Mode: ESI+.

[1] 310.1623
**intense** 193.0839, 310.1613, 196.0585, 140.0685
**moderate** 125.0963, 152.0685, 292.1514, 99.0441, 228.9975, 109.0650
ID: Composition C14H25NNaO5+; not identified further. Another ion of the same compound would help confirm this. Confidence 0.92. Retention 2.7 min.
Peak formulas, by exact mass: 310.1613 precursor; 292.1514 C14H23NNaO4+; 196.0585 C7H11NNaO4+; 193.0839 C9H14NaO3+; 152.0685 C6H11NNaO2+; 140.0685 C5H11NNaO2+; 125.0963 C8H13O+; 109.0650 C7H9O+; 99.0441 C5H7O2+

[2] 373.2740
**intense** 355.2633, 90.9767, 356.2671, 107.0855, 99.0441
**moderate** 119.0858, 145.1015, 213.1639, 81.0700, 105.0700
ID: Composition C24H37O3+; not identified further. Likely class: Steroids and steroid derivatives. Confidence 0.99. Retention 3.7 min.
Peak formulas, by exact mass: 355.2633 C24H35O2+; 213.1639 C16H21+; 145.1015 C11H13+; 119.0858 C9H11+; 107.0855 C8H11+; 105.0700 C8H9+; 99.0441 C5H7O2+; 81.0700 C6H9+

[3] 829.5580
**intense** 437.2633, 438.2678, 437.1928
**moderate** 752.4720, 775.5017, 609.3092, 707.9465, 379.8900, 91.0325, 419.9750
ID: No confident match or formula. Retention 5.0 min.

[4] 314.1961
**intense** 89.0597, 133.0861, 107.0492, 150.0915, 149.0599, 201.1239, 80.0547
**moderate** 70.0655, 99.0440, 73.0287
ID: Composition C16H28NO5+; not identified further. Confidence 0.93. Retention 2.8 min.
Peak formulas, by exact mass: 150.0915 C9H12NO+; 149.0599 C9H9O2+; 133.0861 C6H13O3+; 107.0492 C7H7O+; 99.0440 C5H7O2+; 89.0597 C4H9O2+; 73.0287 C3H5O2+

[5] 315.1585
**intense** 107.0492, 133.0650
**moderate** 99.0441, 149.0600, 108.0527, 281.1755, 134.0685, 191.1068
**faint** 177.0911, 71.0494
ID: Tentative: Platyphyllonol (C19H22O4, [M+H]+), OC(CCc1ccc(O)cc1)CC(=O)CCc1ccc(O)cc1, or a close isomer. Compound class: Phenylpropanoids and polyketides > Diarylheptanoids. Retention 3.6 min.
Peak formulas, by exact mass: 133.0650 C9H9O+; 107.0492 C7H7O+

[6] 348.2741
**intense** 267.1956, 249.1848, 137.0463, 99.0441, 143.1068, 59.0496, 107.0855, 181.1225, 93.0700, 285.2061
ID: Composition C18H38NO5+; not identified further. Confidence 0.94. Retention 3.1 min.
Peak formulas, by exact mass: 285.2061 C16H29O4+; 267.1956 C16H27O3+; 249.1848 C16H25O2+; 181.1225 C11H17O2+; 143.1068 C8H15O2+; 107.0855 C8H11+; 99.0441 C5H7O2+; 93.0700 C7H9+; 59.0496 C3H7O+

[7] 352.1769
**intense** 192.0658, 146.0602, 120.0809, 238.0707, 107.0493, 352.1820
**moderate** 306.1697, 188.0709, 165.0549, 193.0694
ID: Likely formula C18H25NO6 ([M+H]+, ion C18H26NO6+). Likely class: Carboxylic acids and derivatives. Confidence 0.92. Retention 2.9 min.
Peak formulas, by exact mass: 306.1697 C17H24NO4+; 238.0707 C11H12NO5+; 192.0658 C10H10NO3+; 188.0709 C11H10NO2+; 165.0549 C9H9O3+; 146.0602 C9H8NO+; 120.0809 C8H10N+; 107.0493 C7H7O+

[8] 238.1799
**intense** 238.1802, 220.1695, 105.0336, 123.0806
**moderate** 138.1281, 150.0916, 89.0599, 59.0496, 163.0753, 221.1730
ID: Tentative composition C14H24NO2+. Confidence 0.58. Retention 5.1 min.
Peak formulas, by exact mass: 238.1802 precursor; 220.1695 C14H22NO+; 150.0916 C9H12NO+; 138.1281 C9H16N+; 123.0806 C8H11O+; 105.0336 C7H5O+; 59.0496 C3H7O+

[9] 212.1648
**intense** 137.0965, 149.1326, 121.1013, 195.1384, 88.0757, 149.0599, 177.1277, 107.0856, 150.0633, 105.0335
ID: Composition C12H22NO2+; not identified further. Confidence 1.00. Retention 3.6 min.
Peak formulas, by exact mass: 195.1384 C12H19O2+; 177.1277 C12H17O+; 149.1326 C11H17+; 137.0965 C9H13O+; 121.1013 C9H13+; 107.0856 C8H11+; 105.0335 C7H5O+
